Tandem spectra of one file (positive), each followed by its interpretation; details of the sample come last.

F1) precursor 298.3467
mz 81.0703 abund 2
mz 83.0861 abund 2 (C6H11+)
mz 85.1017 abund 1 (C6H13+)
mz 89.0601 abund 1
mz 93.0712 abund 1
mz 95.0859 abund 2
mz 97.1017 abund 2 (C7H13+)
mz 102.1279 abund 2 (C6H16N+)
mz 103.0756 abund 1
mz 104.0802 abund 1
mz 109.1013 abund 1
mz 111.1172 abund 1 (C8H15+)
mz 119.0867 abund 1
mz 123.0919 abund 1
mz 123.1169 abund 1
mz 184.2084 abund 1
mz 186.1983 abund 1
mz 186.2215 abund 21 (C12H28N+)
mz 187.2247 abund 3
mz 245.2299 abund 1
mz 253.2521 abund 2
mz 256.2668 abund 1
mz 257.2706 abund 1
mz 263.2401 abund 1
mz 298.3463 abund 100 (C20H44N+ precursor)
Interpretation: The ion is C20H44N+. Likely class: Organonitrogen compounds. Retention 7.7 min.

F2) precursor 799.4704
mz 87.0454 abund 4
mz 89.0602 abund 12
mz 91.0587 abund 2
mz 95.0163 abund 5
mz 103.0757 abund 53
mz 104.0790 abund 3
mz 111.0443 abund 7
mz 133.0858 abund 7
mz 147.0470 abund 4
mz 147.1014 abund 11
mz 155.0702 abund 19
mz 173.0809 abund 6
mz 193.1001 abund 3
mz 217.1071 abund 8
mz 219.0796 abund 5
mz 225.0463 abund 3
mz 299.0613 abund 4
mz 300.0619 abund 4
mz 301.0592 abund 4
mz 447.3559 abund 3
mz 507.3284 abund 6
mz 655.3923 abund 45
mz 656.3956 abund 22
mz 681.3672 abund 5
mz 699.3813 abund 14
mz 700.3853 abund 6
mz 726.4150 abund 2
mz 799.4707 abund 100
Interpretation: Unassigned. Retention 7.7 min.

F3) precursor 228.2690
mz 95.0866 abund 1
mz 116.1435 abund 25 (C7H18N+)
mz 117.1469 abund 2
mz 119.9765 abund 1
mz 163.9670 abund 1
mz 228.2683 abund 100 (C15H34N+ precursor)
Interpretation: The ion is C15H34N+. Likely class: Organonitrogen compounds. Retention 7.7 min.

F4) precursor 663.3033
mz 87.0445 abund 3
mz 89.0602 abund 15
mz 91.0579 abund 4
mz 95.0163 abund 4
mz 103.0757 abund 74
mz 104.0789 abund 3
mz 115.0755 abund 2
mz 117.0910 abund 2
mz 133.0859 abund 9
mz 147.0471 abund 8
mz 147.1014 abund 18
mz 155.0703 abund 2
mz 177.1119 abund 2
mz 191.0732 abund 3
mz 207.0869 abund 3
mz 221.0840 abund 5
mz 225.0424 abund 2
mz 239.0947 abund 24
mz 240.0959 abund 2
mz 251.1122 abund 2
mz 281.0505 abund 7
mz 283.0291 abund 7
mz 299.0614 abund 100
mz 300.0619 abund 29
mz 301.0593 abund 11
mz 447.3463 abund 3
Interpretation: No annotation. Retention 7.8 min.

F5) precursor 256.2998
mz 95.0859 abund 1
mz 109.1012 abund 1
mz 133.1013 abund 1
mz 144.1746 abund 15 (C9H22N+)
mz 145.1782 abund 1
mz 161.1327 abund 1
mz 175.1479 abund 1
mz 186.2221 abund 1 (C12H28N+)
mz 233.9005 abund 1
mz 256.2995 abund 100 (C17H38N+ precursor)
Interpretation: The ion is C17H38N+. Retention 7.8 min.

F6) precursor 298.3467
mz 81.0705 abund 2
mz 83.0861 abund 2 (C6H11+)
mz 85.1018 abund 1
mz 89.0602 abund 2
mz 95.0858 abund 2
mz 97.1016 abund 2 (C7H13+)
mz 102.1281 abund 2 (C6H16N+)
mz 103.0757 abund 1
mz 104.0791 abund 1
mz 109.1014 abund 1
mz 111.1171 abund 1
mz 121.1013 abund 1
mz 123.0916 abund 2
mz 123.1171 abund 1
mz 133.0860 abund 1
mz 184.2059 abund 1
mz 186.2215 abund 22 (C12H28N+)
mz 187.2250 abund 3
mz 214.2522 abund 1
mz 245.2258 abund 1
mz 263.2372 abund 1
mz 298.3464 abund 100 (C20H44N+ precursor)
Interpretation: The ion is C20H44N+. Retention 7.8 min.

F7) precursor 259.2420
mz 81.0704 abund 15 (C6H9+)
mz 83.0860 abund 10 (C6H11+)
mz 93.0703 abund 10 (C7H9+)
mz 95.0859 abund 18 (C7H11+)
mz 97.1015 abund 16 (C7H13+)
mz 107.0858 abund 17 (C8H11+)
mz 109.1014 abund 29 (C8H13+)
mz 114.0915 abund 4
mz 119.0857 abund 6 (C9H11+)
mz 121.1012 abund 17 (C9H13+)
mz 123.1169 abund 13 (C9H15+)
mz 125.1325 abund 11 (C9H17+)
mz 133.1011 abund 8
mz 135.1167 abund 48 (C10H15+)
mz 136.1200 abund 6
mz 147.1166 abund 6 (C11H15+)
mz 149.1324 abund 25 (C11H17+)
mz 155.0701 abund 18
mz 161.1323 abund 5 (C12H17+)
mz 163.1479 abund 24 (C12H19+)
mz 173.0810 abund 4
mz 175.1480 abund 6 (C13H19+)
mz 177.1636 abund 100 (C13H21+)
mz 178.1670 abund 16
mz 189.1636 abund 72 (C14H21+)
mz 190.1669 abund 11
mz 203.1791 abund 15 (C15H23+)
mz 259.2416 abund 63 (C19H31+ precursor)
Interpretation: The ion is C19H31+. Retention 7.9 min.
Ranked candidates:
5alpha-Androstan-3beta-ol, CC12CCCC1C1CCC3CC(O)CCC3(C)C1CC2 as [M+H-H2O]+: 8%
CCCC=CC=C(C)C=CC1=C(C)CCCC1(C)C as [M+H]+: 5%
other: 87%

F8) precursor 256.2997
mz 109.1015 abund 1
mz 144.1745 abund 14 (C9H22N+)
mz 145.1780 abund 2
mz 186.2215 abund 1 (C12H28N+)
mz 233.8993 abund 1
mz 256.2994 abund 100 (C17H38N+ precursor)
Interpretation: The ion is C17H38N+. Likely class: Organonitrogen compounds. Retention 7.9 min.

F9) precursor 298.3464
mz 81.0704 abund 1
mz 83.0860 abund 1 (C6H11+)
mz 85.1025 abund 1
mz 89.0602 abund 1
mz 95.0860 abund 2
mz 97.1016 abund 1 (C7H13+)
mz 102.1280 abund 2 (C6H16N+)
mz 103.0756 abund 2
mz 104.0802 abund 1
mz 109.1026 abund 1
mz 111.1183 abund 1
mz 123.0918 abund 1
mz 123.1182 abund 1
mz 184.2082 abund 1
mz 186.1984 abund 1
mz 186.2214 abund 21 (C12H28N+)
mz 187.2247 abund 3
mz 214.2534 abund 1
mz 298.3463 abund 100 (C20H44N+ precursor)
Interpretation: The ion is C20H44N+. Likely class: Organonitrogen compounds. Retention 7.9 min.

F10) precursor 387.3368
mz 106.0654 abund 10 (C7H8N+)
mz 108.0684 abund 5
mz 111.0443 abund 2
mz 123.0917 abund 100 (C7H11N2+)
mz 124.0757 abund 10 (C7H10NO+)
mz 124.0951 abund 8
mz 149.0708 abund 8 (C8H9N2O+)
mz 155.0701 abund 16
mz 173.0807 abund 5
mz 217.1066 abund 3
mz 387.3364 abund 58 (C25H43N2O+ precursor)
Interpretation: C25H43N2O+; most likely C25H42N2O as [M+H]+. No structure assigned. Likely class: Benzene and substituted derivatives. Retention 7.9 min.

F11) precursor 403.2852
mz 81.0704 abund 5 (C6H9+)
mz 83.0861 abund 5 (C6H11+)
mz 95.0859 abund 6 (C7H11+)
mz 97.1016 abund 6 (C7H13+)
mz 103.0757 abund 5 (C5H11O2+)
mz 107.0857 abund 4 (C8H11+)
mz 109.1014 abund 6 (C8H13+)
mz 117.0548 abund 33 (C5H9O3+)
mz 121.1014 abund 5 (C9H13+)
mz 125.1326 abund 7 (C9H17+)
mz 135.1167 abund 21 (C10H15+)
mz 145.0494 abund 27 (C6H9O4+)
mz 149.0708 abund 9
mz 149.1324 abund 6 (C11H17+)
mz 159.0651 abund 15 (C7H11O4+)
mz 163.1480 abund 10 (C12H19+)
mz 167.0813 abund 8
mz 171.1377 abund 11 (C10H19O2+)
mz 177.1636 abund 21 (C13H21+)
mz 189.1636 abund 16 (C14H21+)
mz 203.1791 abund 5 (C15H23+)
mz 229.1948 abund 6 (C17H25+)
mz 259.2416 abund 23 (C19H31+)
mz 260.2450 abund 6
mz 269.2259 abund 16 (C20H29+)
mz 270.2293 abund 4
mz 385.2840 abund 5
mz 403.2838 abund 100 (C25H39O4+ precursor)
Interpretation: The ion is C25H39O4+. Retention 8.0 min.

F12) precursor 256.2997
mz 133.1014 abund 1
mz 144.1745 abund 15 (C9H22N+)
mz 145.1781 abund 1
mz 175.1483 abund 1
mz 186.2218 abund 1 (C12H28N+)
mz 233.8997 abund 1
mz 256.2994 abund 100 (C17H38N+ precursor)
Interpretation: The ion is C17H38N+. Retention 8.0 min.

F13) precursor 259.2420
mz 79.0547 abund 3
mz 81.0704 abund 8 (C6H9+)
mz 83.0860 abund 10 (C6H11+)
mz 91.0546 abund 3
mz 93.0703 abund 7 (C7H9+)
mz 95.0859 abund 14 (C7H11+)
mz 97.1015 abund 6 (C7H13+)
mz 107.0858 abund 12 (C8H11+)
mz 109.1014 abund 12 (C8H13+)
mz 119.0856 abund 5 (C9H11+)
mz 121.1013 abund 13 (C9H13+)
mz 123.1169 abund 6 (C9H15+)
mz 125.1325 abund 12 (C9H17+)
mz 133.1011 abund 9
mz 135.1168 abund 38 (C10H15+)
mz 136.1201 abund 4
mz 147.1168 abund 4 (C11H15+)
mz 149.1323 abund 13 (C11H17+)
mz 155.0701 abund 9
mz 161.1323 abund 3
mz 163.1480 abund 10 (C12H19+)
mz 175.1479 abund 3
mz 177.1636 abund 100 (C13H21+)
mz 178.1670 abund 17
mz 189.1636 abund 68 (C14H21+)
mz 190.1669 abund 13
mz 203.1792 abund 8 (C15H23+)
mz 259.2417 abund 31 (C19H31+ precursor)
Interpretation: The ion is C19H31+. Retention 8.0 min.

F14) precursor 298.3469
mz 81.0704 abund 1
mz 83.0860 abund 1 (C6H11+)
mz 85.1015 abund 1
mz 89.0603 abund 1
mz 95.0859 abund 2
mz 97.1015 abund 1 (C7H13+)
mz 102.1280 abund 2 (C6H16N+)
mz 103.0755 abund 1
mz 104.0790 abund 1
mz 109.1013 abund 1
mz 111.1171 abund 1
mz 121.1013 abund 1
mz 123.0918 abund 1
mz 123.1170 abund 1
mz 151.0864 abund 1
mz 184.2054 abund 1
mz 186.2215 abund 23 (C12H28N+)
mz 187.2250 abund 3
mz 214.2523 abund 1
mz 298.3463 abund 100 (C20H44N+ precursor)
Interpretation: The ion is C20H44N+. Likely class: Organonitrogen compounds. Retention 8.0 min.

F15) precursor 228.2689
mz 83.0868 abund 1
mz 116.1435 abund 24 (C7H18N+)
mz 117.1481 abund 2
mz 119.9755 abund 1
mz 146.9754 abund 1
mz 150.9690 abund 1
mz 158.9758 abund 1
mz 163.9670 abund 1
mz 176.9840 abund 2
mz 228.2682 abund 100 (C15H34N+ precursor)
Interpretation: The ion is C15H34N+. Likely class: Organonitrogen compounds. Retention 8.0 min.

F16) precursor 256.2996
mz 144.1745 abund 15 (C9H22N+)
mz 145.1782 abund 1
mz 186.2213 abund 1 (C12H28N+)
mz 233.8997 abund 1
mz 256.2994 abund 100 (C17H38N+ precursor)
Interpretation: The ion is C17H38N+. Retention 8.1 min.

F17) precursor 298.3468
mz 81.0702 abund 1
mz 83.0861 abund 1 (C6H11+)
mz 85.1018 abund 1 (C6H13+)
mz 89.0601 abund 1
mz 95.0859 abund 1
mz 97.1016 abund 1 (C7H13+)
mz 102.1281 abund 2 (C6H16N+)
mz 103.0756 abund 1
mz 109.1014 abund 1
mz 123.0805 abund 1
mz 123.0918 abund 1
mz 184.2056 abund 1
mz 186.2215 abund 21 (C12H28N+)
mz 187.2250 abund 3
mz 214.2525 abund 1
mz 298.3463 abund 100 (C20H44N+ precursor)
Interpretation: The ion is C20H44N+. Retention 8.1 min.

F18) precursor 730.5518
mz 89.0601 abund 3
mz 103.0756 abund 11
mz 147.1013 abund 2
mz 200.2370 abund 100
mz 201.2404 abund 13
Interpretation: No confident match or formula. Retention 8.1 min.

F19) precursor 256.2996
mz 144.1745 abund 13 (C9H22N+)
mz 145.1782 abund 1
mz 186.2216 abund 1 (C12H28N+)
mz 233.8995 abund 1
mz 256.2994 abund 100 (C17H38N+ precursor)
Interpretation: The ion is C17H38N+. Likely class: Organonitrogen compounds. Retention 8.2 min.

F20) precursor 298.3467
mz 81.0704 abund 1
mz 83.0860 abund 2 (C6H11+)
mz 85.1017 abund 1 (C6H13+)
mz 89.0602 abund 2
mz 95.0858 abund 2
mz 97.1015 abund 1 (C7H13+)
mz 102.1280 abund 2 (C6H16N+)
mz 103.0758 abund 1
mz 104.0790 abund 1
mz 109.1014 abund 1
mz 121.1012 abund 1
mz 123.0918 abund 1
mz 123.1168 abund 1
mz 184.2061 abund 1
mz 186.2215 abund 22 (C12H28N+)
mz 187.2250 abund 3
mz 214.2534 abund 1
mz 257.2465 abund 2
mz 298.3463 abund 100 (C20H44N+ precursor)
Interpretation: The ion is C20H44N+. Retention 8.2 min.

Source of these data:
Sample origin: Homo sapiens
Instrument: Q Exactive
Preparation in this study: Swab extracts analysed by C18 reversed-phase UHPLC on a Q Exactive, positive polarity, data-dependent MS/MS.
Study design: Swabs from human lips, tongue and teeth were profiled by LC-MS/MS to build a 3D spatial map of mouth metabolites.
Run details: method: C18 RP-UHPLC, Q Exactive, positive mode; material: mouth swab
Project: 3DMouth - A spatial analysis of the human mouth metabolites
